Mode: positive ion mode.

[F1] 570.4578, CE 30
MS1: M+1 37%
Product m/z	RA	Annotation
89.0595	971	C4H9O2+
102.1274	82
133.0857	999	C6H13O3+
177.1128	356	C8H17O4+
185.9687	91
371.2283	199
Annotation: Likely formula C29H60O9 ([M+NH4]+, ion C29H64NO9+). Elutes at 1278 s.
Candidates for C29H60O9 [M+NH4]+, with the chance of each: CCCCCCCCCCCC(C)OCCOCCOCCOCCOCCOCCOCCOCCO (26%) | CCCCCCCCCCCCCOCCOCCOCCOCCOCCOCCOCCOCCO (14%) | CCCCCCCCCCC(CC)OCCOCCOCCOCCOCCOCCOCCOCCO (in silico) (4%) | CCCCCCC(CCCCCC)OCCOCCOCCOCCOCCOCCOCCOCCO (in silico) (3%) | not listed (53%)

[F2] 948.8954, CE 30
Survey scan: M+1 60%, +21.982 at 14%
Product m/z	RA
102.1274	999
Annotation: The ion is C60H118NO6+. Elutes at 1281 s.

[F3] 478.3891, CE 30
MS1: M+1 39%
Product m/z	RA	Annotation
88.1119	999	C5H14N+
Annotation: The ion is C29H52NO4+. Elutes at 1274 s.

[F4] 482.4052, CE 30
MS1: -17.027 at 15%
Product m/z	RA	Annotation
72.0875	118
88.1122	105
89.0596	655
102.1274	120
104.9566	79
133.0859	999
177.1122	224
283.1750	472	C12H27O7+
Annotation: Likely formula C25H52O7 ([M+NH4]+, ion C25H56NO7+). Elutes at 1276 s.
Candidates for C25H52O7 [M+NH4]+, with the chance of each: CCCCCCCCCCCCCOCCOCCOCCOCCOCCOCCO (28%) | CCCCCCCCCCCC(C)OCCOCCOCCOCCOCCOCCO (in silico) (6%) | not listed (66%)

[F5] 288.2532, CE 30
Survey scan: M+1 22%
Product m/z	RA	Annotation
88.0756	329	C4H10NO+
97.1202	78
106.0861	999	C4H12NO2+
227.1998	245	C14H27O2+
288.2537	110	precursor
Annotation: Lauryl diethanolamide, CCCCCCCCCCCC(=O)N(CCO)CCO or a close isomer (C16H33NO3, [M+H]+). Elutes at 1279 s.
Candidates for C16H33NO3 [M+H]+, with the chance of each: Lauryl diethanolamide, CCCCCCCCCCCC(=O)N(CCO)CCO (16%) | not listed (84%)

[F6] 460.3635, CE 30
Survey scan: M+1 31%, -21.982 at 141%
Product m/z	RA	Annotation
88.1119	869
102.1273	837
119.0856	685	C9H11+
159.0659	999	C7H11O4+
383.3153	883	C23H43O4+
Annotation: The ion is C25H50NO6+. Elutes at 1276 s.

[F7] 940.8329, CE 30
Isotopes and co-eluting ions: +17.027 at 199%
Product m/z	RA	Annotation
109.1014	447	C8H13+
119.0857	360	C9H11+
121.1014	265	C9H13+
131.0854	345	C10H11+
133.1013	329	C10H13+
201.1647	373
619.5616	999
621.5909	550
627.5342	598	C41H71O4+
639.5305	401
Annotation: [M+NH4]+ of TG 57:5, C60H106O6 (rule-based lipid annotation). Only the total of carbons and double bonds is known. Elutes at 1275 s.

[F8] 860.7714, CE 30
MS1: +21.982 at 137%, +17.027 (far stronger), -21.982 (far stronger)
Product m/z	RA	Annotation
95.0853	299	C7H11+
97.1012	134	C7H13+
109.1011	187	C8H13+
121.1017	92	C9H13+
123.1163	100	C9H15+
135.1170	94	C10H15+
251.2358	96	C17H31O+
563.5058	86
575.5026	999	C37H67O4+
576.5045	166
Annotation: triacylglycerol; TG 51:3; C54H98O6; [M+NH4]+. Elutes at 1275 s.

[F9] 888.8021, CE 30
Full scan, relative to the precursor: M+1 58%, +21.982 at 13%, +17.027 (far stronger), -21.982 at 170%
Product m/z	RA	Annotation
95.0854	241	C7H11+
97.1012	176	C7H13+
109.1013	176	C8H13+
121.1015	138	C9H13+
123.1172	93	C9H15+
135.1169	158	C10H15+
575.5027	535	C37H67O4+
589.5149	199
603.5342	999	C39H71O4+
604.5392	120
Annotation: [M+NH4]+ of TG 53:3, C56H102O6 (rule-based lipid annotation). Elutes at 1281 s.

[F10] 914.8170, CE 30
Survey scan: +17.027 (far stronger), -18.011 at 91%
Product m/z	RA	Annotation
97.1017	795	C7H13+
123.1172	681	C9H15+
450.8001	611
601.5208	910
617.5502	999	C40H73O4+
Annotation: Best ion formula, uncertain: C58H108NO6+. Elutes at 1279 s.

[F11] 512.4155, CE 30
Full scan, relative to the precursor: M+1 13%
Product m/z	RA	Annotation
89.0597	789	C4H9O2+
102.1278	138
133.0860	999	C6H13O3+
144.9225	100
177.1124	178	C8H17O4+
277.2004	107	C14H29O5+
327.2007	345	C14H31O8+
Annotation: Likely formula C26H54O8 ([M+NH4]+, ion C26H58NO8+). Class: Organooxygen compounds. Elutes at 1279 s.
Candidates for C26H54O8 [M+NH4]+, with the chance of each: Dodecylheptaglycol, CCCCCCCCCCCCOCCOCCOCCOCCOCCOCCOCCO (30%) | CCCCCCCCCCC(C)OCCOCCOCCOCCOCCOCCOCCO (in silico) (5%) | not listed (65%)

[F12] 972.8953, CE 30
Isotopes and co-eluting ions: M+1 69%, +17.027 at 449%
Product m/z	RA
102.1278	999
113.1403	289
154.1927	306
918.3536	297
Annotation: The ion is C62H118NO6+. Class: Glycerolipids. Elutes at 1279 s.

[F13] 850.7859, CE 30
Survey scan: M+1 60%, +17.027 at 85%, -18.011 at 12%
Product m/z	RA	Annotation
95.0853	210	C7H11+
97.1010	126	C7H13+
109.1009	139	C8H13+
111.1165	68	C8H15+
123.1167	102	C9H15+
551.5032	467	C35H67O4+
565.5190	999	C36H69O4+
566.5215	68
579.5341	344	C37H71O4+
593.5501	507	C38H73O4+
Annotation: Likely formula C53H100O6 ([M+NH4]+, ion C53H104NO6+). Elutes at 1277 s.

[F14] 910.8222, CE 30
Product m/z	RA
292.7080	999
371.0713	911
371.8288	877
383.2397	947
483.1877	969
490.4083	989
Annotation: Unknown. Elutes at 1278 s.

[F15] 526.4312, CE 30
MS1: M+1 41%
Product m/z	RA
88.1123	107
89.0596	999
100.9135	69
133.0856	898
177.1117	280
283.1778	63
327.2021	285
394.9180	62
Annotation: Likely formula C27H56O8 ([M+NH4]+, ion C27H60NO8+). Elutes at 1281 s.
Candidates for C27H56O8 [M+NH4]+, with the chance of each: CCCCCCCCCCCCCOCCOCCOCCOCCOCCOCCOCCO (19%) | CCCCCCCCCCCC(C)OCCOCCOCCOCCOCCOCCOCCO (in silico) (10%) | not listed (71%)

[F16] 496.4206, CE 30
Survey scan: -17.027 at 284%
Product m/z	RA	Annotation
88.1118	306
89.0594	965
102.1277	250
133.0862	999
177.1129	396
283.1749	697	C12H27O7+
368.4113	228
Annotation: The ion is C26H58NO7+. Elutes at 1275 s.

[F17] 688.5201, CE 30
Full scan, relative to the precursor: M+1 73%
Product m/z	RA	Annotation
88.1125	304
89.0597	744	C4H9O2+
133.0862	999	C6H13O3+
177.1120	430	C8H17O4+
Annotation: The ion is C34H74NO12+. Elutes at 1275 s.

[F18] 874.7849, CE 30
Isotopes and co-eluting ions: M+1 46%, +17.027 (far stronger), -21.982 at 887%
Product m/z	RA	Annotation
95.0856	470	C7H11+
97.1011	370	C7H13+
109.1012	453	C8H13+
121.1012	201	C9H13+
575.5008	509	C37H67O4+
577.5188	210	C37H69O4+
589.5181	999	C38H69O4+
590.5229	370
591.5311	385
874.7958	290
Annotation: Best ion formula, uncertain: C55H104NO6+. Elutes at 1278 s.

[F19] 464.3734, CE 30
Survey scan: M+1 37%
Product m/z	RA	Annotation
74.0964	999	C4H12N+
88.1120	399	C5H14N+
102.1279	196	C6H16N+
203.1120	99
260.8776	91
Annotation: The ion is C28H50NO4+. Elutes at 1280 s.

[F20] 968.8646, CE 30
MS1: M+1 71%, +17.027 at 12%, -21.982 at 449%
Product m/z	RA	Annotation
109.1013	486	C8H13+
121.1012	483	C9H13+
135.1172	376	C10H15+
289.2544	339
641.5552	566
643.5704	568
645.5822	740	C42H77O4+
649.6062	372
655.5649	999	C43H75O4+
669.5845	354
Annotation: Likely formula C62H110O6 ([M+NH4]+, ion C62H114NO6+). Elutes at 1278 s.

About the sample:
Species: Caenorhabditis elegans
MS platform: Thermo Orbitrap ID-X Tribrid
Time: day 1 adult
Medium: NGM plates with OP50, 51 mM NaCl
Material: whole worms (day 1 adults)
Method: positive mode lipidomics, C18
Genotype: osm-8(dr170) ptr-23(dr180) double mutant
This injection: sample source: C.Elegans tissue
Data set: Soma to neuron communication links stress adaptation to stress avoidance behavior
